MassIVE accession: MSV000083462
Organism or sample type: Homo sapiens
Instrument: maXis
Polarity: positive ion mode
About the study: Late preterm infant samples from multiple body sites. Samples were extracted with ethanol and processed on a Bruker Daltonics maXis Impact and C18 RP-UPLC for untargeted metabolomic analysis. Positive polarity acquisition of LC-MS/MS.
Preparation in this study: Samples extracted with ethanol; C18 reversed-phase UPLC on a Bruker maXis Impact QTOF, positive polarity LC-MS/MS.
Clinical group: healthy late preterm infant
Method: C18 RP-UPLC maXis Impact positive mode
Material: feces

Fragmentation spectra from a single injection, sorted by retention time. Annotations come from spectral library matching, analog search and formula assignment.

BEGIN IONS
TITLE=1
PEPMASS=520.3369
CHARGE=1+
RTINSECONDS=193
87.045 5 C4H7O2+
89.061 68 C4H9O2+ (piece *CCOCCO)
133.087 100 C6H13O3+ (piece *CCOCCOCCO)
134.090 7
177.114 41 C8H17O4+ (piece *CCOCCOCCOCCO)
221.141 7 C10H21O5+ (piece *CCOCCOCCOCCOCCO)
503.311 17 C22H47O12+ (NH3 lost)
504.314 5
END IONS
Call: [M+NH4]+ of undecaethylene glycol (C22H46O12); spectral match. OCCOCCOCCOCCOCCOCCOCCOCCOCCOCCOCCO. Class: Organic oxygen compounds > Organooxygen compounds.

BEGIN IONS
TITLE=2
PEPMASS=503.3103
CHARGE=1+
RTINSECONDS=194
87.046 7 C4H7O2+
89.061 100 C4H9O2+ (piece *CCOCCO)
107.071 7 C4H11O3+ (piece *OCCOCCO)
133.087 90 C6H13O3+ (piece *CCOCCOCCO)
134.093 5
173.131 5
177.114 30 C8H17O4+ (piece *CCOCCOCCOCCO)
213.122 5
258.111 6
261.112 4
END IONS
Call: Neutral formula C22H46O12 ([M+H]+); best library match undecaethylene glycol, SMILES OCCOCCOCCOCCOCCOCCOCCOCCOCCOCCOCCO. Compound class: Organic oxygen compounds > Organooxygen compounds. Possibly an in-source product of 1.

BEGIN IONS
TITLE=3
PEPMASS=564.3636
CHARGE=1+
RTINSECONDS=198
89.061 51 C4H9O2+ (piece *CCOCCO)
131.072 4 C6H11O3+
133.087 100 C6H13O3+ (piece *CCOCCOCCO)
134.091 7
177.114 44 C8H17O4+ (piece *CCOCCOCCOCCO)
213.126 5
221.140 8 C10H21O5+ (piece *CCOCCOCCOCCOCCO)
547.336 22 C24H51O13+ (NH3 lost)
548.341 6
564.363 6 precursor
END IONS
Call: Neutral formula C24H50O13 ([M+NH4]+); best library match dodecaethylene glycol, SMILES OCCOCCOCCOCCOCCOCCOCCOCCOCCOCCOCCOCCO.

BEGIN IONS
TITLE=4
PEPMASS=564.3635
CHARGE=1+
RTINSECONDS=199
87.044 4 C4H7O2+
89.061 60 C4H9O2+ (piece *CCOCCO)
131.072 5 C6H11O3+
133.087 100 C6H13O3+ (piece *CCOCCOCCO)
134.090 7
175.099 4
177.114 40 C8H17O4+ (piece *CCOCCOCCOCCO)
221.140 8 C10H21O5+ (piece *CCOCCOCCOCCOCCO)
547.337 20 C24H51O13+ (NH3 lost)
548.341 5
END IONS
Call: Level 2: dodecaethylene glycol | C24H50O13 | [M+NH4]+ | OCCOCCOCCOCCOCCOCCOCCOCCOCCOCCOCCOCCO

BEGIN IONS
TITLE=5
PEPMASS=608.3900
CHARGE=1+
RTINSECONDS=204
89.061 56 C4H9O2+
133.087 100 C6H13O3+
134.090 7
175.098 6
177.114 40 C8H17O4+
221.141 7 C10H21O5+
267.158 13
591.363 21
592.365 6
608.389 9 precursor
END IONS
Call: [M+NH4]+ of C26H54O14. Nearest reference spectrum HO-PEG13-OH, OCCOCCOCCOCCOCCOCCOCCOCCOCCOCCOCCOCCOCCO; the fit is partial, so an isomer is as likely.

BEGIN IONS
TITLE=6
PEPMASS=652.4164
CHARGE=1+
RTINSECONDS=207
89.061 45 C4H9O2+
131.072 6 C6H11O3+
133.087 100 C6H13O3+
134.091 7
177.114 49 C8H17O4+
221.141 9 C10H21O5+
337.108 22
635.390 28 C28H59O15+ (NH3 lost)
636.393 9
652.416 17 precursor
END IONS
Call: [M+NH4]+ of C28H58O15. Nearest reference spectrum HO-PEG14-OH, OCCOCCOCCOCCOCCOCCOCCOCCOCCOCCOCCOCCOCCOCCO; the fit is partial, so an isomer is as likely.

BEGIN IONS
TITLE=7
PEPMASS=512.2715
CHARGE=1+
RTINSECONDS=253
126.023 100 C2H8NO3S+
159.118 24 C12H15+
209.135 42
333.224 69
337.256 45
351.235 26
355.266 34
462.270 40
476.251 23 C26H38NO5S+ (2 H2O lost)
480.281 34
END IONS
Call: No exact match. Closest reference: taurohyocholic acid, CC(CCC(=O)NCCS(=O)(=O)O)C1CCC2C3C(O)C(O)C4CC(O)CCC4(C)C3CCC12C ([M+H-H2O]+ 498.2884), shifted by +13.9793 (+O -H2). That gives C26H42NO7S+. The scaffold is a hypothesis.

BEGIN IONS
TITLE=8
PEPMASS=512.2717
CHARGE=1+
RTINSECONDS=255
126.023 100 C2H8NO3S+
159.118 20 C12H15+
161.134 17 C12H17+
199.150 16
208.066 14 C7H14NO4S+
319.245 20
337.255 49
355.266 44
462.271 53
480.283 39
END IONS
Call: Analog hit: taurohyocholic acid | CC(CCC(=O)NCCS(=O)(=O)O)C1CCC2C3C(O)C(O)C4CC(O)CCC4(C)C3CCC12C | [M+H-H2O]+ | delta +13.9793 | +O -H2. Ion formula C26H42NO7S+. Likely change: CH2 oxidized to a carbonyl.

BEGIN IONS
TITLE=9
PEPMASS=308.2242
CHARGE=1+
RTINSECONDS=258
107.086 7 C8H11+
127.113 9 C8H15O+
147.119 7 C11H15+
159.120 9
176.025 7
179.132 12
262.218 11 C17H28NO+ (CH2O2 lost)
290.215 55 C18H28NO2+ (H2O lost)
291.215 15
308.224 100 precursor
END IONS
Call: Ion C18H30NO3+, likely [M+H]+ of C18H29NO3; structure open.

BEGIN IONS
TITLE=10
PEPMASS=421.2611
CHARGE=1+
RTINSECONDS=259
133.101 37 C10H13+
145.102 48 C11H13+
147.082 48 C10H11O+
157.103 41 C12H13+
173.098 38 C12H13O+
197.134 48 C15H17+
241.161 37 C17H21O+
259.171 47 C17H23O2+
349.219 46 C24H29O2+ (H8O4 lost)
367.229 100 C24H31O3+ (3 H2O lost)
END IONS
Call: Tentative composition C24H37O6+.

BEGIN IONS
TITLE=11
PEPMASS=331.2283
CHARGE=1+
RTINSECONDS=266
95.084 9 C7H11+
105.035 14 C7H5O+
121.066 11 C8H9O+
133.103 12 C10H13+
145.103 12 C11H13+
147.118 9 C11H15+
149.060 100 C9H9O2+
150.060 10
159.118 11 C12H15+
187.152 9
END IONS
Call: Ion formula C21H31O3+; adduct and structure open.

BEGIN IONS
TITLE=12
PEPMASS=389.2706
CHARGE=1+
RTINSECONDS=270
120.081 19
147.117 20 C11H15+
157.103 21 C12H13+
159.118 26 C12H15+
211.150 30 C16H19+
252.191 16
335.239 25 C24H31O+ (3 H2O lost)
353.251 100 C24H33O2+ (2 H2O lost)
354.253 27
371.261 33 C24H35O3+ (H2O lost)
END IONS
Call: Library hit: 3alpha,6beta,7beta,12alpha-Tetrahydroxy-5beta-cholan-24-oic Acid; C24H40O6; [M+H-2H2O]+; CC(CCC(=O)O)C1CCC2C3C(O)C(O)C4CC(O)CCC4(C)C3CC(O)C12C.

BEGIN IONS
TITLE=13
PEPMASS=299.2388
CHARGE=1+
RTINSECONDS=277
105.070 50 C8H9+
119.087 47 C9H11+
131.086 55 C10H11+
145.102 76 C11H13+
147.118 100 C11H15+
159.118 82 C12H15+
161.133 75 C12H17+
255.212 57 C19H27+ (C2H4O lost)
281.228 87 C21H29+ (H2O lost)
299.238 68 precursor
END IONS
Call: Ion formula C21H31O+; adduct and structure open. Likely class: Steroids and steroid derivatives.

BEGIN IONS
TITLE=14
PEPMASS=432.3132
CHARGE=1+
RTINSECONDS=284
133.102 41 C10H13+
147.118 39 C11H15+
159.118 39 C12H15+
201.164 41 C15H21+
211.150 35 C16H19+
215.180 49 C16H23+
321.259 75 C24H33+
339.270 100 C24H35O+ (C2H7NO3 lost)
414.302 100 C26H40NO3+ (H2O lost)
415.308 36
END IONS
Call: glycodeoxycholic acid, C26H43NO5, [M+H-H2O]+, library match (level 2). SMILES CC(CCC(=O)NCC(=O)O)C1CCC2C3CCC4CC(O)CCC4(C)C3CC(O)C12C Ambiguous: Glycoursodeoxycholic acid (CC(CCC(=O)NCC(=O)O)C1CCC2C3C(O)CC4CC(O)CCC4(C)C3CCC12C) fits too. Compound class: Lipids and lipid-like molecules > Steroids and steroid derivatives.

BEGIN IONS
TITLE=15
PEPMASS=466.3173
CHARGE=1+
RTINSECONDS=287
158.082 26 C7H12NO3+
199.149 25 C15H19+
213.165 25 C16H21+
227.144 30 C16H19O+
319.244 36 C24H31+
337.254 83 C24H33O+
338.258 21
371.259 39
412.287 100 C26H38NO3+ (3 H2O lost)
413.290 32
END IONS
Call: Tentative: glycocholic acid (C26H43NO6, [M+H]+), CC(CCC(=O)NCC(=O)O)C1CCC2C3C(O)CC4CC(O)CCC4(C)C3CC(O)C12C, or a close isomer. The spectrum does not separate it from glycohyocholic acid (CC(CCC(=O)NCC(=O)O)C1CCC2C3C(O)C(O)C4CC(O)CCC4(C)C3CCC12C).

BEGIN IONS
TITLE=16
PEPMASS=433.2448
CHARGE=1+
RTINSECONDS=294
97.101 22 C7H13+
125.097 56 C8H13O+
171.102 23 C9H15O3+
189.113 45 C9H17O4+
227.129 100 C12H19O4+
228.132 12
245.139 49 C12H21O5+
275.110 13
415.234 15 C21H35O8+ (H2O lost)
431.230 13
END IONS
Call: Tentative composition C21H37O9+.

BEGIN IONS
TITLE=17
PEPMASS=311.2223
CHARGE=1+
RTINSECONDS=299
91.055 14 C7H7+
95.087 13 C7H11+
105.035 56 C7H5O+
105.070 13 C8H9+
109.103 19 C8H13+
131.088 13
149.061 100 C9H9O2+
149.095 14 C10H13O+
193.122 14 C12H17O2+
293.208 16
END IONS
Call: Ion formula C18H31O4+; adduct and structure open.

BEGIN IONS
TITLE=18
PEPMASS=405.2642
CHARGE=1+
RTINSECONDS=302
121.065 100 C8H9O+
135.081 27 C9H11O+
147.080 36 C10H11O+
173.096 31 C12H13O+
209.133 34 C16H17+
227.143 33 C16H19O+
247.170 28 C16H23O2+
333.222 34 C24H29O+ (H8O4 lost)
351.233 38 C24H31O2+ (3 H2O lost)
369.244 46 C24H33O3+ (2 H2O lost)
END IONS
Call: Ion C24H37O5+, likely [M+H]+ of C24H36O5; structure open. Likely class: Steroids and steroid derivatives.
Candidates for C24H36O5 [M+H]+, with the chance of each: CC(CCC(=O)O)C1CCC2C3CCC4=CC(=O)CC(O)C4(C)C3CC(O)C12C (0.05); 6beta,12alpha-Dihydroxy-3-oxochol-4-en-24-oic Acid, CC(CCC(=O)O)C1CCC2C3CC(O)C4=CC(=O)CCC4(C)C3CC(O)C12C (0.04); CC(CCC(=O)O)C1CCC2C3C(O)CC4CC(=O)C=CC4(C)C3CC(O)C12C (in silico) (0.03); other (0.88)

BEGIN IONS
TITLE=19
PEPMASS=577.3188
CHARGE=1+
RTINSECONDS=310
197.155 1 C12H21O2+
261.111 1
337.105 1
349.183 2
407.189 12
408.192 2
519.314 5
520.317 1
559.308 1 C26H48NaO11+ (H2O lost)
577.319 100 precursor
END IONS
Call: Ion C26H50NaO12+, likely [M+Na]+ of C26H50O12; structure open. This ion alone may not settle the call.

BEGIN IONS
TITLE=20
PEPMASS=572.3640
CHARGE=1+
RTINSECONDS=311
89.060 6 C4H9O2+
103.039 24 C4H7O3+
133.086 11 C6H13O3+
147.066 5 C6H11O4+
197.154 100 C12H21O2+
198.158 14
407.188 8
END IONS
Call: Ion C26H54NO12+, likely [M+NH4]+ of C26H50O12; structure open.

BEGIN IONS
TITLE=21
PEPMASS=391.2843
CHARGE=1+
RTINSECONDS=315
107.085 12 C8H11+
119.086 14 C9H11+
133.100 15 C10H13+
145.100 17 C11H13+
147.117 16 C11H15+
159.118 22 C12H15+
161.132 16 C12H17+
213.164 27 C16H21+
355.262 100 C24H35O2+ (2 H2O lost)
356.266 29
END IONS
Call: cholic acid, C24H40O5, [M+H-H2O]+, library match (level 2). SMILES CC(CCC(=O)O)C1CCC2C3C(O)CC4CC(O)CCC4(C)C3CC(O)C12C Alternative with the same formula: Cygnocholic acid (CC(CCC(=O)O)C1CC(O)C2C3C(O)CC4CC(O)CCC4(C)C3CCC12C).

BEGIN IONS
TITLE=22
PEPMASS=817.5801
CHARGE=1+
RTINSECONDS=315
355.263 100 C24H35O2+
356.266 26
373.274 51 C24H37O3+
374.276 17
409.161 6
END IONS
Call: Tentative composition C48H81O10+.
Candidates for C24H40O5 [2M+H]+, with the chance of each: cholic acid, CC(CCC(=O)O)C1CCC2C3C(O)CC4CC(O)CCC4(C)C3CC(O)C12C (0.30); other (0.70)

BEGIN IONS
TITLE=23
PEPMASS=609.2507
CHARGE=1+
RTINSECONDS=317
143.086 11 C11H11+
227.144 25
369.166 8 C20H26NaO5+
429.189 14 C22H30NaO7+
489.210 31
490.216 8
549.229 65 C26H38NaO11+ (C2H4O2 lost)
550.236 16
607.373 10
609.251 100 precursor
END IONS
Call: Ion C28H42NaO13+, likely [M+Na]+ of C28H42O13; structure open.

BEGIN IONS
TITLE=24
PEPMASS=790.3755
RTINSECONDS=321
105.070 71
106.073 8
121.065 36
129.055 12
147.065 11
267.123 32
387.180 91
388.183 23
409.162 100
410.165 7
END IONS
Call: Unknown.

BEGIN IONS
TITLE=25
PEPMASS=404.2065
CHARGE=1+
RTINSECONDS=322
93.070 20 C7H9+
105.069 100 C8H9+
106.074 10
111.045 12 C6H7O2+
121.065 86 C8H9O+
129.054 10 C6H9O3+
147.079 9 C10H11O+
147.118 9 C11H15+
383.178 12
401.288 8
END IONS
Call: Ion C22H30NO6+, likely [M+NH4]+ of C22H26O6; structure open.
Candidates for C22H26O6 [M+NH4]+, with the chance of each: Cc1ccc(C2OC3COC(c4ccc(C)cc4)OC3C(C(O)CO)O2)cc1 (0.47); Cc1ccc(C2OCC(C(O)C(O)C3COC(c4ccc(C)cc4)O3)O2)cc1 (0.09); Cc1ccccc1C1OC2COC(c3ccccc3C)OC2C(C(O)CO)O1 (0.04); Cc1ccc(C2OCC(C3OC(c4ccc(C)cc4)OC3C(O)CO)O2)cc1 (0.03); other (0.37)

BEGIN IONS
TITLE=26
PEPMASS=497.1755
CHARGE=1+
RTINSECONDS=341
233.077 35 C11H14NaO4+
234.081 4
381.093 33 C19H18NaO7+
382.095 7
497.176 100 precursor
END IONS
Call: Ion C25H30NaO9+, likely [M+Na]+ of C25H30O9; structure open. Likely class: Benzene and substituted derivatives.

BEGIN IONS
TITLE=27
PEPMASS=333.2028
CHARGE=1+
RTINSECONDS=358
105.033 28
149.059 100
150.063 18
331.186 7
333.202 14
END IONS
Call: Ion formula C18H30NaO4+; adduct and structure open. This ion alone may not settle the call.

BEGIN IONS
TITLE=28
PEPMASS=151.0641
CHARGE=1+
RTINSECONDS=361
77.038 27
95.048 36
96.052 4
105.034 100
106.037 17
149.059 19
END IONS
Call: Ion C6H7N4O+, likely [M+H]+ of C6H6N4O; structure open.

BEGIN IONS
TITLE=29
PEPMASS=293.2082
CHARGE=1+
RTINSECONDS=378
81.070 9 C6H9+
95.048 44 C6H7O+
95.084 10 C7H11+
121.098 10
147.118 8 C11H15+
149.094 13
151.111 100 C10H15O+
163.110 8
165.126 9
293.209 36 precursor
END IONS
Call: Ion formula C18H29O3+; adduct and structure open.

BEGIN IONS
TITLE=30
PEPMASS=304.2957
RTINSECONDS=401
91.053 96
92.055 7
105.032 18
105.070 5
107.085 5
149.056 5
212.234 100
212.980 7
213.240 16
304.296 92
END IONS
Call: No confident match or formula.

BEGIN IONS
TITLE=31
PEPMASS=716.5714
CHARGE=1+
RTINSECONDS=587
252.271 19 C17H34N+
264.272 100 C18H34N+
265.275 20
282.282 11 C18H36NO+
506.495 8 C33H64NO2+
518.496 27 C34H64NO2+
519.501 12
536.508 16 C34H66NO3+
537.512 8
698.563 8 C40H76NO8+ (H2O lost)
END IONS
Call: Ion C40H78NO9+, likely [M+H]+ of C40H77NO9; structure open. Likely class: Sphingolipids.

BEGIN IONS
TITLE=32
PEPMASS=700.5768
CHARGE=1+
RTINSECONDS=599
252.270 9 C17H34N+
264.271 100 C18H34N+
265.275 23
282.283 16 C18H36NO+
490.496 4 C33H64NO+
502.503 11 C34H64NO+
504.521 4 C34H66NO+
520.510 19 C34H66NO2+
682.569 9 C40H76NO7+ (H2O lost)
697.560 5
END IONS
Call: hexosylceramide; HexCer 18:1;O2/16:0; C40H77NO8; [M+H]+.

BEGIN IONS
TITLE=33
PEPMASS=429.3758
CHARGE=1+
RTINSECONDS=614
149.098 15 C10H13O+
163.114 18 C11H15O+
165.092 100 C10H13O2+
166.097 8
177.093 17 C11H13O2+
191.107 18 C12H15O2+
205.124 15 C13H17O2+
219.139 8 C14H19O2+
233.155 6 C15H21O2+
429.375 14 precursor
END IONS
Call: Ion formula C29H49O2+; adduct and structure open. Likely class: Prenol lipids.

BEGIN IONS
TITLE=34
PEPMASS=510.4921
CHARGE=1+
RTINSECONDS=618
224.239 11 C15H30N+
236.239 100 C16H30N+
237.242 19
254.250 17 C16H32NO+
264.270 36 C18H34N+
265.273 7
282.281 5 C18H36NO+
END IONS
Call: Fragments are those of a ceramide. Mass fits Cer 32:1;O2, C32H63NO3, as [M+H]+. Sum composition; the individual chains are not resolved.

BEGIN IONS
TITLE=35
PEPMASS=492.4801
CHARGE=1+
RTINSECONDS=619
224.239 10 C15H30N+
236.239 100 C16H30N+
237.241 11
254.250 21 C16H32NO+
264.269 36 C18H34N+
265.272 10
318.797 7
336.805 10
381.802 13
426.797 11
END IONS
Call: Level 3: Cer 32:1;O2 | C32H63NO3 | [M+H-H2O]+.

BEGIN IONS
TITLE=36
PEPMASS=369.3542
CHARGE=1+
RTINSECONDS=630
95.086 30 C7H11+
105.071 20 C8H9+
109.102 48 C8H13+
133.102 29 C10H13+
135.118 50 C10H15+
147.118 100 C11H15+
149.133 20 C11H17+
161.133 66 C12H17+
175.149 27 C13H19+
369.354 41 precursor
END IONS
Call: Ion formula C27H45+; adduct and structure open. Likely class: Steroids and steroid derivatives.

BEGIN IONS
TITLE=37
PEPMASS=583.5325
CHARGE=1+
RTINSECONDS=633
135.117 21 C10H15+
139.113 20 C9H15O+
149.133 23 C11H17+
163.149 17 C12H19+
167.142 16 C11H19O+
247.244 46 C18H31+
265.254 100 C18H33O+
266.257 16
283.266 36 C18H35O2+
558.020 15
END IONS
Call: Ion C36H71O5+, likely [M+H]+ of C36H70O5; structure open.
Candidates for C36H70O5 [M+H]+, with the chance of each: 12-(12-hydroxyoctadecanoyloxy)octadecanoic acid, CCCCCCC(O)CCCCCCCCCCC(=O)OC(CCCCCC)CCCCCCCCCCC(=O)O (0.15); 12-(7-hydroxyoctadecanoyloxy)octadecanoic acid, CCCCCCCCCCCC(O)CCCCCC(=O)OC(CCCCCC)CCCCCCCCCCC(=O)O (0.08); 8-hydroxyoctadecanoyl 8-hydroxyoctadecanoate, CCCCCCCCCCC(O)CCCCCCC(=O)OC(=O)CCCCCCC(O)CCCCCCCCCC (0.05); other (0.72)

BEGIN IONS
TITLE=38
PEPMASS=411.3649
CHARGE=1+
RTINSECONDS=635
81.071 7 C6H9+
107.087 9 C8H11+
135.118 11 C10H15+
149.136 9
161.097 17 C11H13O+
163.112 8 C11H15O+
163.148 14 C12H19+
175.115 8
275.276 11 C20H35+
411.365 100 precursor
END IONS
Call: Ion formula C29H47O+; adduct and structure open.
Candidates for C29H46O [M+H]+, with the chance of each: Stigmasta-4,6-dien-3-one, CCC(CCC(C)C1CCC2C3C=CC4=CC(=O)CCC4(C)C3CCC12C)C(C)C (0.27); Stigmasta-3,5-dien-7-one, CCC(CCC(C)C1CCC2C3C(=O)C=C4C=CCCC4(C)C3CCC12C)C(C)C (0.08); 2,4-Methylene cholesterol, C=C1CC2(C)C(=CCC3C2CCC2(C)C(C(C)CCCC(C)C)CCC32)C(=C)C1O (0.03); other (0.62)
